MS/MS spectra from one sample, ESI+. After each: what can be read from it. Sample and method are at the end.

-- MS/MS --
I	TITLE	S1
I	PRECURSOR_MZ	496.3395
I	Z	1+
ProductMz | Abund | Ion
184.073 | 999 | C5H15NO4P+
124.999 | 158 | C2H6O4P+
185.074 | 136 | 
211.087 | 87 | 
86.099 | 74 | 
258.117 | 59 | 
185.986 | 44 | 
186.072 | 35 | 
315.200 | 34 | 
109.102 | 33 | 
Interpretation: Ion formula C24H51NO7P+; adduct and structure open. Likely class: Glycerophospholipids. Confidence 0.99. Retention time: 397 s.

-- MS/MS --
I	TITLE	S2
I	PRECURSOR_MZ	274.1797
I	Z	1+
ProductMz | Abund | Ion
175.064 | 999 | 
274.179 | 797 | C17H24NO2+ (precursor)
272.200 | 314 | 
159.068 | 307 | 
172.077 | 267 | 
147.068 | 246 | 
188.071 | 221 | C11H10NO2+ (C6H14 lost)
146.060 | 153 | C9H8NO+
176.068 | 111 | 
201.068 | 98 | 
Interpretation: Likely formula C17H23NO2 ([M+H]+, ion C17H24NO2+). Likely class: Quinolines and derivatives. Confidence 0.94. Retention time: 412 s.
Ranked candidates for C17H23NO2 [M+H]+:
1-hydroxy-2-octylquinolin-4-one, CCCCCCCCc1cc(=O)c2ccccc2n1O 0.11
3-hydroxy-2-octyl-1H-quinolin-4-one, CCCCCCCCc1nc2ccccc2c(O)c1O (in silico) 0.11
2-heptyl-1-methoxy-4(1H)-quinolinone, CCCCCCCc1cc(=O)c2ccccc2n1OC 0.07
CCCCCCCc1[nH]c2ccccc2c(=O)c1OC (in silico) 0.03
other 0.68

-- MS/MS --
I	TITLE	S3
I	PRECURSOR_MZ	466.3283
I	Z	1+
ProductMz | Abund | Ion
294.316 | 999 | C20H40N+
295.318 | 261 | 
257.082 | 121 | 
313.330 | 116 | 
397.143 | 112 | 
392.298 | 104 | 
369.083 | 101 | 
155.010 | 99 | C3H8O5P+
177.110 | 98 | 
312.329 | 93 | C20H42NO+
Interpretation: Ion formula C23H49NO6P+; adduct and structure open. Likely class: Glycerophospholipids. Confidence 0.95. Retention time: 456 s.

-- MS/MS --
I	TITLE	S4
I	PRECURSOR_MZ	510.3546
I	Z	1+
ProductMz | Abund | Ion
369.337 | 999 | C23H45O3+
370.337 | 296 | 
212.095 | 125 | 
245.029 | 104 | 
338.338 | 104 | 
95.089 | 97 | 
257.261 | 93 | 
218.118 | 89 | C13H16NO2+
112.096 | 88 | 
211.083 | 88 | 
Interpretation: Fragments are those of a lysophosphatidylethanolamine. Mass fits LPE 20:0, C25H52NO7P, as [M+H]+. Retention time: 483 s.

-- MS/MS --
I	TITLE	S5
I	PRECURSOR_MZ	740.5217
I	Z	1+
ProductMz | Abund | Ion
599.503 | 999 | C39H67O4+
603.532 | 914 | C39H71O4+
164.008 | 544 | 
600.502 | 394 | C38H66NO4+
601.508 | 381 | 
313.273 | 354 | C19H37O3+
697.474 | 266 | 
577.510 | 240 | 
184.074 | 235 | C5H15NO4P+
604.543 | 231 | 
Interpretation: Ion formula C41H75NO8P+; adduct and structure open. Likely class: Glycerophospholipids. Confidence 0.91. Retention time: 588 s.

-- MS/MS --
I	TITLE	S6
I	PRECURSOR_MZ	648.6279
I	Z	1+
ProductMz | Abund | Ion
264.267 | 999 | C18H34N+
262.253 | 655 | C18H32N+
282.276 | 458 | 
265.274 | 248 | 
630.618 | 217 | C42H80NO2+ (H2O lost)
263.257 | 211 | 
645.483 | 207 | 
252.268 | 187 | C17H34N+
279.302 | 170 | 
646.494 | 158 | 
Interpretation: [M+H]+ of Cer 42:2;O2, C42H81NO3 (rule-based lipid annotation). Retention time: 607 s.

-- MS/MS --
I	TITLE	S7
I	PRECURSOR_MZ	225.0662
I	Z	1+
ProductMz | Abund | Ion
179.061 | 999 | C12H7N2+ (CH2O2 lost)
180.067 | 170 | 
171.054 | 104 | C10H7N2O+ (C3H2O lost)
98.960 | 100 | 
120.044 | 98 | 
208.053 | 98 | 
178.032 | 95 | 
170.060 | 94 | C11H8NO+ (C2HNO lost)
130.040 | 87 | 
160.184 | 86 | 
Interpretation: Formula C13H8N2O2, ion [M+H]+. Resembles phenazine-1-carboxylic acid (O=C(O)c1cccc2nc3ccccc3nc12) but not peak for peak; possibly an isomer. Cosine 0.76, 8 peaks. Retention time: 642 s.

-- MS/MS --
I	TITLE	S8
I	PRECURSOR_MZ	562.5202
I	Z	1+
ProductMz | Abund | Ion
264.270 | 999 | C18H34N+
282.281 | 374 | C18H36NO+
559.378 | 256 | 
559.513 | 225 | 
265.273 | 174 | 
544.508 | 99 | C36H66NO2+ (H2O lost)
560.527 | 95 | 
266.273 | 93 | 
310.314 | 93 | 
252.268 | 90 | C17H34N+
Interpretation: Fragments are those of a ceramide. Mass fits Cer 18:1;O2/18:2, C36H67NO3, as [M+H]+. Retention time: 692 s.

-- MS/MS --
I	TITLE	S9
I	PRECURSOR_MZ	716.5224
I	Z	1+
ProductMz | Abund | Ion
577.518 | 999 | C37H69O4+
575.505 | 785 | C37H67O4+
578.525 | 461 | 
576.508 | 374 | 
97.106 | 216 | 
120.967 | 179 | C2H2O4P+
239.245 | 166 | 
222.121 | 162 | 
263.237 | 152 | C18H31O+
406.355 | 145 | C22H48NO5+
Interpretation: Fragments are those of a phosphatidylethanolamine. Mass fits PE 34:2, C39H74NO8P, as [M+H]+. Retention time: 749 s.

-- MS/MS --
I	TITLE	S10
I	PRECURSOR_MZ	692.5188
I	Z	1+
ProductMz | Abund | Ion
551.499 | 999 | 
111.119 | 319 | 
549.485 | 269 | C35H65O4+
552.504 | 220 | 
283.290 | 175 | 
303.938 | 168 | 
264.275 | 165 | 
436.291 | 163 | 
238.222 | 149 | 
280.886 | 149 | 
Interpretation: phosphatidylethanolamine; PE 32:0; C37H74NO8P; [M+H]+. Retention time: 801 s.

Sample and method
Study organism: Homo sapiens
MS platform: maXis
Preparation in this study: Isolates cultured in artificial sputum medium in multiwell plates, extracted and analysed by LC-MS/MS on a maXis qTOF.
This injection: medium: artificial sputum medium; material: culture
Project: CF Strains ASM Media
